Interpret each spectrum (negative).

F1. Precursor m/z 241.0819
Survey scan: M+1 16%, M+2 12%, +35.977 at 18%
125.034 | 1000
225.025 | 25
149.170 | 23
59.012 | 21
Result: C10H13N2O5-; most likely C10H14N2O5 as [M-H]-. No structure assigned. RT = 2.9 min Energy setting: 35.
Chance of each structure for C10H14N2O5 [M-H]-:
  Thymidine, Cc1cn(C2CC(O)C(CO)O2)c(=O)[nH]c1=O 0.44
  not listed 0.56

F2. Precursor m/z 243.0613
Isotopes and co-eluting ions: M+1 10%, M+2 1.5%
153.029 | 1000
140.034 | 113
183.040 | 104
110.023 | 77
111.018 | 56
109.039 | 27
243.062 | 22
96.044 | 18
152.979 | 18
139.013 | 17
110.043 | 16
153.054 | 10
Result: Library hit: Pseudouridine; C9H12N2O6; [M-H]-; Oc1nc(O)ncc1C1OC(CO)C(O)C1O. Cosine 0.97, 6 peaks. RT = 5.6 min Energy setting: 35.

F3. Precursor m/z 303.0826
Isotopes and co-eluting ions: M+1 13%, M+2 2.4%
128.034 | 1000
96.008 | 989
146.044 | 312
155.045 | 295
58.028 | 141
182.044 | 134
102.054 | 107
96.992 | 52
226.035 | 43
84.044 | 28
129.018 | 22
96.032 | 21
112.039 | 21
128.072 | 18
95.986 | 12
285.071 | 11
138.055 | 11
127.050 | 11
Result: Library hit: spaglumic acid; C11H16N2O8; [M-H]-; CC(=O)NC(CC(=O)O)C(=O)NC(CCC(=O)O)C(=O)O. Regioisomers cannot be ruled out by MS2. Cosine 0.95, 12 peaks. RT = 9.8 min Energy setting: 35.
Peaks:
  m/z 226.035 C9H8NO6- loss of C2H7NO2
  m/z 285.071 C11H13N2O7- loss of H2O

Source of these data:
Sample origin: Mus musculus
Mass spectrometer: Thermo Q Exactive Orbitrap
Preparation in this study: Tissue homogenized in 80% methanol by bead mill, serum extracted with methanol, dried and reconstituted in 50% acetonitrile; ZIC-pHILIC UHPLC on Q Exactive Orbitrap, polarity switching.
Run details: health: diabetic pregnancy (hyperglycemic); treatment: 13C-glucose infusion of dam for 3 hours; genotype: Akita diabetic dam; material: fetal brain; time: embryonic day 18
Title: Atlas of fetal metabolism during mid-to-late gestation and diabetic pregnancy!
